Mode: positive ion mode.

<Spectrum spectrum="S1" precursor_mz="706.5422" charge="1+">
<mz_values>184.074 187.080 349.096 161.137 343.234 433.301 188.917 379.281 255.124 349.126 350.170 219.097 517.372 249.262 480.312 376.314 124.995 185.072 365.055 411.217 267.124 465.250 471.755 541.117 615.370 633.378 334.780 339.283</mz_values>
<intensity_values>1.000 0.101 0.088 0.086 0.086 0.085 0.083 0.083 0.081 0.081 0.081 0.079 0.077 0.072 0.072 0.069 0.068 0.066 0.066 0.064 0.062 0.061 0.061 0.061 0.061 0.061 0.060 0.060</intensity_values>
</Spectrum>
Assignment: Lipid: PC 30:0 (C38H76NO8P, [M+H]+). Only the total of carbons and double bonds is known. It comes off at 7.3 min.
Fragment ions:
  184.074 = C5H15NO4P+
  267.124 = C14H19O5+
  350.170 = C15H29NO6P+

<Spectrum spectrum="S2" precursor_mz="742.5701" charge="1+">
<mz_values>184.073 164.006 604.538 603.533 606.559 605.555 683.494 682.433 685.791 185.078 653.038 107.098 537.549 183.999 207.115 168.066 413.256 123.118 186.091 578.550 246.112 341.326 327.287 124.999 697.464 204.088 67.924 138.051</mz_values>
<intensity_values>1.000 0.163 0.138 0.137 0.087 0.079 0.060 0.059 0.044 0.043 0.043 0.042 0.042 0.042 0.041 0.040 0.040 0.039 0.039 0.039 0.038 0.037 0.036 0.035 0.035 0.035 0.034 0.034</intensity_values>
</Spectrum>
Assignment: Level 3: PC O-34:3 | C42H80NO7P | [M+H]+. Sum composition; the individual chains are not resolved. It comes off at 8.0 min.
Fragment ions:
  168.066 = C8H10NO3+
  183.999 = C3H7NO6P+
  184.073 = C5H15NO4P+
  603.533 = C39H71O4+ (loss of C3H10NO3P)
  606.559 = C35H77NO4P+ (loss of C7H4O3)

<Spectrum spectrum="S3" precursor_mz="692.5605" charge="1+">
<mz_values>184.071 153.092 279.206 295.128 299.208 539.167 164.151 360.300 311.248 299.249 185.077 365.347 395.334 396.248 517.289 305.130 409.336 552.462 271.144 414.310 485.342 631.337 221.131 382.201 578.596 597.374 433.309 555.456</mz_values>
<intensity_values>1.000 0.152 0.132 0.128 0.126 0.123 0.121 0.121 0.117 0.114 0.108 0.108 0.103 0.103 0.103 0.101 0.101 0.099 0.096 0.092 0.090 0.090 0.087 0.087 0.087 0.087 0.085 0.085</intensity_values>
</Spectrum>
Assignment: Level 3: PC O-30:0 | C38H78NO7P | [M+H]+. Sum composition; the individual chains are not resolved. It comes off at 8.8 min.
Fragment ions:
  271.144 = C14H24O3P+
  360.300 = C24H40O2+•
  382.201 = C16H33NO7P+
  433.309 = C23H46O5P+

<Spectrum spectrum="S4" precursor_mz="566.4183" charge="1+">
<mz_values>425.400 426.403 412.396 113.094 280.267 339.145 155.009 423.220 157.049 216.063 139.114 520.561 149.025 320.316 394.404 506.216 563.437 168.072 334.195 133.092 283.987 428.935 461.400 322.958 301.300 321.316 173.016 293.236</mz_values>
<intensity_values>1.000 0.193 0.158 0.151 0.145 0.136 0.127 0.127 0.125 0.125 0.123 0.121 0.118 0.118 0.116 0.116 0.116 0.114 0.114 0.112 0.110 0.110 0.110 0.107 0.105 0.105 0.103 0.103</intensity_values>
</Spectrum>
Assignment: lysophosphatidylethanolamine; LPE 24:0; C29H60NO7P; [M+H]+. Branching and the place of the chain on the backbone are not determined. It comes off at 9.3 min.
Fragment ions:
  157.049 = C7H9O4+
  216.063 = C5H15NO6P+
  293.236 = C18H31NO2+•
  321.316 = C22H41O+
  394.404 = C26H52NO+ (loss of C3H9O6P)
  425.400 = C27H53O3+ (loss of C2H8NO4P)

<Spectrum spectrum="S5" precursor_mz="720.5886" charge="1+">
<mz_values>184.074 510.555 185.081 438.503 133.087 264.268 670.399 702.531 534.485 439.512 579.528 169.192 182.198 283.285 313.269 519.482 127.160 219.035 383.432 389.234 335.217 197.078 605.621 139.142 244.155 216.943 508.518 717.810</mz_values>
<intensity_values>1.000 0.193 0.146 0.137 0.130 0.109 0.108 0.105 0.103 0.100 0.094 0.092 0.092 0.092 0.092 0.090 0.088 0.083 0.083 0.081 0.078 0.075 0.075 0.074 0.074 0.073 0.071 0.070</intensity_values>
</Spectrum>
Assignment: [M+H]+ of PC O-32:0, C40H82NO7P (rule-based lipid annotation). Only the total of carbons and double bonds is known. It comes off at 9.9 min.
Fragment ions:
  185.081 = C9H13O4+
  244.155 = C12H22NO4+
  264.268 = C18H34N+
  438.503 = C30H64N+

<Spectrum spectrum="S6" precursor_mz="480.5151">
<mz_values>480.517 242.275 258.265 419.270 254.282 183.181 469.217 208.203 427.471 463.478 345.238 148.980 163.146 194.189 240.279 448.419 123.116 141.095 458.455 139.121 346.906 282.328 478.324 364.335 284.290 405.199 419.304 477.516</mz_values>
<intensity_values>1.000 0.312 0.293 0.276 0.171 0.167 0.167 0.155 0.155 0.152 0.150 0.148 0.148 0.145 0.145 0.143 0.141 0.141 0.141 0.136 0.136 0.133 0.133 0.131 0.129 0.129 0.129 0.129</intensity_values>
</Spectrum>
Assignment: No confident match or formula. It comes off at 10.1 min.

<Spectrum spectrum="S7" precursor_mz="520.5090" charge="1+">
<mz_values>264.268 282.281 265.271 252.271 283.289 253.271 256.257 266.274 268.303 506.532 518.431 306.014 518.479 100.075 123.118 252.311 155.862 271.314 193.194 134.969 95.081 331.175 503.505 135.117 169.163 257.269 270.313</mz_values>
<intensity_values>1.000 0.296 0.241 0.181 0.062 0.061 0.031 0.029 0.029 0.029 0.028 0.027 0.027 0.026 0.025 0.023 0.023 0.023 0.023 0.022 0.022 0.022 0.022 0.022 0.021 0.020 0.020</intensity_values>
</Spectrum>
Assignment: Cer 18:1;O2/16:0, C34H67NO3, [M+H-H2O]+; ceramide by its class-specific fragments. Double-bond positions are not determined. It comes off at 11.0 min.
Fragment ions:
  264.268 = C18H34N+
  282.281 = C18H36NO+

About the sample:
Study organism: Pseudomonas aeruginosa group
Instrument: maXis
Study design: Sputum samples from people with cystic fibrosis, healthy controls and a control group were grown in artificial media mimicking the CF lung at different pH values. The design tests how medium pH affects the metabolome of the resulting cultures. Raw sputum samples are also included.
Material: sputum culture in artificial CF medium
Health: cystic fibrosis
Setting: pH 5.5
Dataset: WinCF pH Experiments
MassIVE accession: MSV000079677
